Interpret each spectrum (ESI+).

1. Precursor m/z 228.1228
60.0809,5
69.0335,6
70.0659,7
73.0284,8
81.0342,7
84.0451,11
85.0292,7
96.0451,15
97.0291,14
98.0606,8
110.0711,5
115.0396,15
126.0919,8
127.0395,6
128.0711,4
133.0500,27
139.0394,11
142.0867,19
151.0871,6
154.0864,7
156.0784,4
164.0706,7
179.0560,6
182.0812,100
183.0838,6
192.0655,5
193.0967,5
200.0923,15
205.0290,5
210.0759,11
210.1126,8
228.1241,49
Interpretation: The ion is C11H18NO4+. Observed at 2.1 min.
Fragment ions: 228.1241 C11H18NO4+ precursor; 210.1126 C11H16NO3+ loss of H2O; 200.0923 C9H14NO4+ loss of C2H4; 182.0812 C9H12NO3+ loss of C2H6O; 164.0706 C9H10NO2+ loss of C2H8O2; 154.0864 C8H12NO2+ loss of C3H6O2; 142.0867 C7H12NO2+ loss of C4H6O2; 139.0394 C7H7O3+ loss of C4H11NO; 133.0500 C5H9O4+ loss of C6H9N; 128.0711 C6H10NO2+; 127.0395 C6H7O3+; 126.0919 C7H12NO+; 115.0396 C5H7O3+; 98.0606 C5H8NO+; 97.0291 C5H5O2+; 96.0451 C5H6NO+; 85.0292 C4H5O2+; 84.0451 C4H6NO+; 81.0342 C5H5O+; 73.0284 C3H5O2+; 70.0659 C4H8N+; 69.0335 C4H5O+; 60.0809 C3H10N+

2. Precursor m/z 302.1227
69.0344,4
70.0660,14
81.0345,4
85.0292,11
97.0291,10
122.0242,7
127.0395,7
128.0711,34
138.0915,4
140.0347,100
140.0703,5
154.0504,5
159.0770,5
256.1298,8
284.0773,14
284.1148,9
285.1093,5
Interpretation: Level 4: C13H19NO7 | [M+H]+. Observed at 2.2 min.
Fragment ions: 284.1148 C13H18NO6+ loss of H2O; 154.0504 C7H8NO3+; 140.0703 C7H10NO2+; 140.0347 C6H6NO3+; 138.0915 C8H12NO+; 128.0711 C6H10NO2+; 127.0395 C6H7O3+; 122.0242 C6H4NO2+; 97.0291 C5H5O2+; 85.0292 C4H5O2+; 81.0345 C5H5O+; 70.0660 C4H8N+; 69.0344 C4H5O+

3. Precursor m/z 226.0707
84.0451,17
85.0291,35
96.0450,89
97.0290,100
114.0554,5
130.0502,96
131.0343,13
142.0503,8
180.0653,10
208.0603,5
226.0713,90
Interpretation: The ion is C10H12NO5+. Observed at 2.2 min.
Fragment ions: 226.0713 C10H12NO5+ precursor; 142.0503 C6H8NO3+ loss of C4H4O2; 131.0343 C5H7O4+ loss of C5H5NO; 130.0502 C5H8NO3+ loss of C5H4O2; 114.0554 C5H8NO2+; 97.0290 C5H5O2+; 96.0450 C5H6NO+; 85.0291 C4H5O2+; 84.0451 C4H6NO+

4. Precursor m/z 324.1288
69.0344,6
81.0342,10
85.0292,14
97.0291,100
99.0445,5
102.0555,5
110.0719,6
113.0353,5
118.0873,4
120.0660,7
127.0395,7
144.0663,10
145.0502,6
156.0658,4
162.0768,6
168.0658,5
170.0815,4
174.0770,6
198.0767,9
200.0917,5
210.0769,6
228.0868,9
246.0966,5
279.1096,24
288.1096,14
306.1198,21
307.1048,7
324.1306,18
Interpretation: The ion is C12H22NO9+. Observed at 2.2 min.
Fragment ions: 324.1306 C12H22NO9+ precursor; 307.1048 C12H19O9+ loss of NH3; 306.1198 C12H20NO8+ loss of H2O; 288.1096 C12H18NO7+ loss of 2 H2O; 279.1096 C11H19O8+ loss of CH3NO; 228.0868 C10H14NO5+ loss of C2H8O4; 210.0769 C10H12NO4+; 200.0917 C9H14NO4+; 198.0767 C9H12NO4+; 174.0770 C7H12NO4+; 170.0815 C8H12NO3+; 168.0658 C8H10NO3+; 162.0768 C6H12NO4+; 156.0658 C7H10NO3+; 145.0502 C6H9O4+; 144.0663 C6H10NO3+; 127.0395 C6H7O3+; 120.0660 C4H10NO3+; 118.0873 C5H12NO2+; 102.0555 C4H8NO2+; 99.0445 C5H7O2+; 97.0291 C5H5O2+; 85.0292 C4H5O2+; 81.0342 C5H5O+; 69.0344 C4H5O+

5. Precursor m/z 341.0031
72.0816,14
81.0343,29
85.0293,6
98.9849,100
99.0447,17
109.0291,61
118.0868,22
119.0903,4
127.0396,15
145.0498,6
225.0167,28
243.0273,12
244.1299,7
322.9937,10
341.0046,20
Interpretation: C6H15O12P2+; most likely C6H14O12P2 as [M+H]+. No structure assigned. Likely class: Organooxygen compounds. Observed at 2.1 min.
Fragment ions: 341.0046 C6H15O12P2+ precursor; 322.9937 C6H13O11P2+ loss of H2O; 243.0273 C6H12O8P+ loss of H3PO4; 145.0498 C6H9O4+; 127.0396 C6H7O3+; 109.0291 C6H5O2+; 99.0447 C5H7O2+; 98.9849 H4O4P+; 85.0293 C4H5O2+; 81.0343 C5H5O+
Ranked candidates for C6H14O12P2 [M+H]+: 16% 1,6-di-O-phosphono-fructose, O=C(COP(=O)(O)O)C(O)C(O)C(O)COP(=O)(O)O; 14% Fosfructose, O=P(O)(O)OCC1OC(O)(COP(=O)(O)O)C(O)C1O; 9% 1D-Myo-inositol 1,3-bisphosphate, O=P(O)(O)OC1C(O)C(O)C(O)C(OP(=O)(O)O)C1O; 7% Glucose-1,6-diphosphate, O=P(O)(O)OCC1OC(OP(=O)(O)O)C(O)C(O)C1O; 4% O=P(O)(O)OCC1OC(O)C(OP(=O)(O)O)C(O)C1O (in silico); 50% none of these

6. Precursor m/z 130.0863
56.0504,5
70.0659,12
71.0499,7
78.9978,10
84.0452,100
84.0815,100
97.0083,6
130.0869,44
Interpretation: The ion is C6H12NO2+. Observed at 2.2 min.
Fragment ions: 130.0869 C6H12NO2+ precursor; 84.0815 C5H10N+ loss of CH2O2; 84.0452 C4H6NO+ loss of C2H6O; 71.0499 C4H7O+ loss of C2H5NO; 70.0659 C4H8N+ loss of C2H4O2; 56.0504 C3H6N+ loss of C3H6O2

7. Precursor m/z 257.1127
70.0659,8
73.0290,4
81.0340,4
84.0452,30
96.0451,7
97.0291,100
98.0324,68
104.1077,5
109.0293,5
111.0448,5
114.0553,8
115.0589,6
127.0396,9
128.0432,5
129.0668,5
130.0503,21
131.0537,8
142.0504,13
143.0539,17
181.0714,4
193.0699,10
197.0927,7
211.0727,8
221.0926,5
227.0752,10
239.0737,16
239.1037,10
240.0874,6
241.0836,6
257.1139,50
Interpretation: The ion is C11H17N2O5+. Observed at 2.2 min.
Fragment ions: 257.1139 C11H17N2O5+ precursor; 241.0836 C10H13N2O5+ loss of CH4; 240.0874 C11H14NO5+ loss of NH3; 239.1037 C11H15N2O4+ loss of H2O; 221.0926 C11H13N2O3+ loss of 2 H2O; 211.0727 C9H11N2O4+ loss of C2H6O; 197.0927 C9H13N2O3+ loss of C2H4O2; 142.0504 C6H8NO3+; 130.0503 C5H8NO3+; 129.0668 C5H9N2O2+; 127.0396 C6H7O3+; 114.0553 C5H8NO2+; 111.0448 C6H7O2+; 109.0293 C6H5O2+; 104.1077 C5H14NO+; 97.0291 C5H5O2+; 96.0451 C5H6NO+; 84.0452 C4H6NO+; 81.0340 C5H5O+; 73.0290 C3H5O2+; 70.0659 C4H8N+

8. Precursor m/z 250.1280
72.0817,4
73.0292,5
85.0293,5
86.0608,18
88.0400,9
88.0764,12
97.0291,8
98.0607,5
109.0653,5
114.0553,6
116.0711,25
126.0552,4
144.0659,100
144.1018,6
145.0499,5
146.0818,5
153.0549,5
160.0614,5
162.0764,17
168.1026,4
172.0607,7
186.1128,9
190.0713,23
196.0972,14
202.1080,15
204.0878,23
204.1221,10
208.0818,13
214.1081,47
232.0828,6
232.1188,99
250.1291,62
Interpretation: C10H20NO6+; most likely C10H19NO6 as [M+H]+. No structure assigned. Observed at 2.2 min.
Fragment ions: 250.1291 C10H20NO6+ precursor; 232.1188 C10H18NO5+ loss of H2O; 214.1081 C10H16NO4+ loss of 2 H2O; 208.0818 C7H14NO6+ loss of C3H6; 204.0878 C8H14NO5+ loss of C2H6O; 202.1080 C9H16NO4+ loss of CH4O2; 196.0972 C10H14NO3+ loss of 3 H2O; 190.0713 C7H12NO5+ loss of C3H8O; 186.1128 C9H16NO3+ loss of CH2O2 + H2O; 172.0607 C7H10NO4+ loss of C3H10O2; 168.1026 C9H14NO2+ loss of CH6O4; 162.0764 C6H12NO4+ loss of C4H8O2; 160.0614 C6H10NO4+ loss of C4H10O2; 153.0549 C8H9O3+ loss of C2H11NO3; 146.0818 C6H12NO3+; 145.0499 C6H9O4+; 144.1018 C7H14NO2+; 144.0659 C6H10NO3+; 126.0552 C6H8NO2+; 116.0711 C5H10NO2+; 114.0553 C5H8NO2+; 109.0653 C7H9O+; 98.0607 C5H8NO+; 97.0291 C5H5O2+; 88.0764 C4H10NO+; 88.0400 C3H6NO2+; 86.0608 C4H8NO+; 85.0293 C4H5O2+; 73.0292 C3H5O2+; 72.0817 C4H10N+

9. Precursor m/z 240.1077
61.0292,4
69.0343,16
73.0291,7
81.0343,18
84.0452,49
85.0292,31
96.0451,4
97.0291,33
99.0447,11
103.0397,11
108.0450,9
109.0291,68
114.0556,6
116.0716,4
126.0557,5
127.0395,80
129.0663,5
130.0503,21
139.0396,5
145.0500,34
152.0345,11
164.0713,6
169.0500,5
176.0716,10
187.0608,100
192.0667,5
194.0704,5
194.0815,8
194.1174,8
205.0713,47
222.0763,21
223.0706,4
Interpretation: The ion is C8H18NO7+. Observed at 2.1 min.
Fragment ions: 205.0713 C8H13O6+ loss of H2O + NH3; 187.0608 C8H11O5+ loss of 2 H2O + NH3; 169.0500 C8H9O4+ loss of H9NO3; 152.0345 C7H6NO3+ loss of CH12O4; 145.0500 C6H9O4+ loss of C2H9NO3; 139.0396 C7H7O3+; 127.0395 C6H7O3+; 109.0291 C6H5O2+; 103.0397 C4H7O3+; 99.0447 C5H7O2+; 97.0291 C5H5O2+; 85.0292 C4H5O2+; 81.0343 C5H5O+; 73.0291 C3H5O2+; 69.0343 C4H5O+; 61.0292 C2H5O2+

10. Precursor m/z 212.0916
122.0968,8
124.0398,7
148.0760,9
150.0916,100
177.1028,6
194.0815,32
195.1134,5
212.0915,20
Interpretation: The ion is C10H14NO4+. Observed at 2.2 min.
Fragment ions: 212.0915 C10H14NO4+ precursor; 194.0815 C10H12NO3+ loss of H2O; 150.0916 C9H12NO+ loss of CH2O3; 148.0760 C9H10NO+ loss of CH2O2 + H2O; 124.0398 C6H6NO2+ loss of C4H8O2; 122.0968 C8H12N+ loss of C2H2O4

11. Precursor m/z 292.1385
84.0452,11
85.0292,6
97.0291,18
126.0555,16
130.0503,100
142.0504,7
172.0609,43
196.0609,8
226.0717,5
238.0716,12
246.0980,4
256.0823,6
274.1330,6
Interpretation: The ion is C12H22NO7+. Observed at 2.2 min.
Fragment ions: 246.0980 C10H16NO6+ loss of C2H6O; 226.0717 C10H12NO5+ loss of C2H10O2; 196.0609 C9H10NO4+ loss of C3H12O3; 172.0609 C7H10NO4+; 142.0504 C6H8NO3+; 130.0503 C5H8NO3+; 126.0555 C6H8NO2+; 97.0291 C5H5O2+; 85.0292 C4H5O2+; 84.0452 C4H6NO+

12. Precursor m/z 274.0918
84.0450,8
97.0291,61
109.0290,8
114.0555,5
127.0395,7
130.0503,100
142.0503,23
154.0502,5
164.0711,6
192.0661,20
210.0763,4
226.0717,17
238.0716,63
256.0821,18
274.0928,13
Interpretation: The ion is C11H16NO7+. Likely class: Carboxylic acids and derivatives. Observed at 2.2 min.
Fragment ions: 274.0928 C11H16NO7+ precursor; 256.0821 C11H14NO6+ loss of H2O; 238.0716 C11H12NO5+ loss of 2 H2O; 226.0717 C10H12NO5+ loss of CH4O2; 210.0763 C10H12NO4+ loss of CH2O2 + H2O; 192.0661 C10H10NO3+ loss of CH6O4; 164.0711 C9H10NO2+; 154.0502 C7H8NO3+; 142.0503 C6H8NO3+; 130.0503 C5H8NO3+; 127.0395 C6H7O3+; 114.0555 C5H8NO2+; 109.0290 C6H5O2+; 97.0291 C5H5O2+; 84.0450 C4H6NO+

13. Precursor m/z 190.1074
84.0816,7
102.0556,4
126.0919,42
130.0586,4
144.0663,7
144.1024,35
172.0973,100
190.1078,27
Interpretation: The ion is C8H16NO4+. Likely class: Carboxylic acids and derivatives. Observed at 2.1 min.
Fragment ions: 190.1078 C8H16NO4+ precursor; 172.0973 C8H14NO3+ loss of H2O; 144.1024 C7H14NO2+ loss of CH2O2; 144.0663 C6H10NO3+ loss of C2H6O; 126.0919 C7H12NO+ loss of CH2O2 + H2O; 102.0556 C4H8NO2+ loss of C4H8O2; 84.0816 C5H10N+

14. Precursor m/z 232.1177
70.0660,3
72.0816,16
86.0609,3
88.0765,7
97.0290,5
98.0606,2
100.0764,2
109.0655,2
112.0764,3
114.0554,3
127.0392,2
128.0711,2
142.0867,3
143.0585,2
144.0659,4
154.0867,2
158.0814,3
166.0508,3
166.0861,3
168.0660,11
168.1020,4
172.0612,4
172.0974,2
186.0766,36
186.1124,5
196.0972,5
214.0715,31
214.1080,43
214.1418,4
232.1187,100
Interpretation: The ion is C10H18NO5+. Observed at 2.2 min.
Fragment ions: 232.1187 C10H18NO5+ precursor; 214.1080 C10H16NO4+ loss of H2O; 196.0972 C10H14NO3+ loss of 2 H2O; 186.1124 C9H16NO3+ loss of CH2O2; 186.0766 C8H12NO4+ loss of C2H6O; 172.0974 C8H14NO3+ loss of C2H4O2; 172.0612 C7H10NO4+ loss of C3H8O; 168.1020 C9H14NO2+ loss of CH2O2 + H2O; 168.0660 C8H10NO3+ loss of C2H8O2; 166.0861 C9H12NO2+ loss of CH6O3; 166.0508 C8H8NO3+ loss of C2H10O2; 158.0814 C7H12NO3+ loss of C3H6O2; 154.0867 C8H12NO2+ loss of C2H6O3; 144.0659 C6H10NO3+ loss of C4H8O2; 142.0867 C7H12NO2+ loss of C3H6O3; 128.0711 C6H10NO2+; 127.0392 C6H7O3+; 114.0554 C5H8NO2+; 112.0764 C6H10NO+; 109.0655 C7H9O+; 100.0764 C5H10NO+; 98.0606 C5H8NO+; 97.0290 C5H5O2+; 88.0765 C4H10NO+; 86.0609 C4H8NO+; 72.0816 C4H10N+; 70.0660 C4H8N+

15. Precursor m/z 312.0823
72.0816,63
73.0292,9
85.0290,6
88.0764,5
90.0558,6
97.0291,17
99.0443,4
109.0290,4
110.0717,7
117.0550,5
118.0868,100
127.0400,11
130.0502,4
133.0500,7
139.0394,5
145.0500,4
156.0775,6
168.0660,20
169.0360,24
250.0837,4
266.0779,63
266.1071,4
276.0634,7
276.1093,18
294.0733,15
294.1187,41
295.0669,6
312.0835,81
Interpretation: C12H14N3O7+ fits the precursor and fragments; [M+H]+ of C12H13N3O7. Structure not assigned. Observed at 2.2 min.
Fragment ions: 312.0835 C12H14N3O7+ precursor; 294.0733 C12H12N3O6+ loss of H2O; 276.0634 C12H10N3O5+ loss of 2 H2O; 266.0779 C11H12N3O5+ loss of CH2O2; 250.0837 C11H12N3O4+ loss of CH2O3; 169.0360 C4H9O7+; 168.0660 C8H10NO3+; 156.0775 C6H10N3O2+; 145.0500 C6H9O4+; 139.0394 C7H7O3+; 133.0500 C5H9O4+; 130.0502 C5H8NO3+; 127.0400 C6H7O3+; 117.0550 C5H9O3+; 110.0717 C5H8N3+; 109.0290 C6H5O2+; 99.0443 C5H7O2+; 97.0291 C5H5O2+; 90.0558 C3H8NO2+; 88.0764 C4H10NO+; 85.0290 C4H5O2+; 73.0292 C3H5O2+; 72.0816 C4H10N+

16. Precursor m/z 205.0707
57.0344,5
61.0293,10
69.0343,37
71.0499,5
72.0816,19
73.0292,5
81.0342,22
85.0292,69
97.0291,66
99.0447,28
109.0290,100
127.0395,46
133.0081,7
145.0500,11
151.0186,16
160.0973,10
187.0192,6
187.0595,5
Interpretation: The ion is C8H13O6+. Observed at 2.2 min.
Fragment ions: 145.0500 C6H9O4+ loss of C2H4O2; 127.0395 C6H7O3+ loss of C2H6O3; 109.0290 C6H5O2+ loss of C2H8O4; 99.0447 C5H7O2+; 97.0291 C5H5O2+; 85.0292 C4H5O2+; 81.0342 C5H5O+; 73.0292 C3H5O2+; 71.0499 C4H7O+; 69.0343 C4H5O+; 61.0293 C2H5O2+; 57.0344 C3H5O+

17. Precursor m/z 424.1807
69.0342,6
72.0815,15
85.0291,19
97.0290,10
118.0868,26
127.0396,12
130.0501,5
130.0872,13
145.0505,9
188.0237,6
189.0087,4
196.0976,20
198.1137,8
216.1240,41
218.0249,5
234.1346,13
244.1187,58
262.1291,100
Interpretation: The ion is C17H30NO11+. Observed at 2.1 min.
Fragment ions: 262.1291 C11H20NO6+; 244.1187 C11H18NO5+; 234.1346 C10H20NO5+; 216.1240 C10H18NO4+; 198.1137 C10H16NO3+; 196.0976 C10H14NO3+; 145.0505 C6H9O4+; 130.0872 C6H12NO2+; 130.0501 C5H8NO3+; 127.0396 C6H7O3+; 118.0868 C5H12NO2+; 97.0290 C5H5O2+; 85.0291 C4H5O2+; 72.0815 C4H10N+; 69.0342 C4H5O+

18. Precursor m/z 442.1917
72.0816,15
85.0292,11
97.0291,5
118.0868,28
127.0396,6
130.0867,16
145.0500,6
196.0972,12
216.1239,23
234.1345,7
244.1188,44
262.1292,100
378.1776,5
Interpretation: C17H32NO12+; most likely C17H31NO12 as [M+H]+. No structure assigned. Observed at 2.1 min.
Fragment ions: 378.1776 C16H28NO9+ loss of CH2O2 + H2O; 262.1292 C11H20NO6+; 244.1188 C11H18NO5+; 234.1345 C10H20NO5+; 216.1239 C10H18NO4+; 196.0972 C10H14NO3+; 145.0500 C6H9O4+; 130.0867 C6H12NO2+; 127.0396 C6H7O3+; 118.0868 C5H12NO2+; 97.0291 C5H5O2+; 85.0292 C4H5O2+; 72.0816 C4H10N+

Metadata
Source given for the study: cereal vinegar sediment (food)
Instrument: Q Exactive HF-X
Study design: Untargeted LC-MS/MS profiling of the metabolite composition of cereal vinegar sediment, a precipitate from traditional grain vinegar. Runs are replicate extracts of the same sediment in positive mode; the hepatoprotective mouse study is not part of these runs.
Sample metadata: extract: 80% methanol; material: cereal vinegar sediment; method: positive mode, HSS T3, Q Exactive HF-X
Title: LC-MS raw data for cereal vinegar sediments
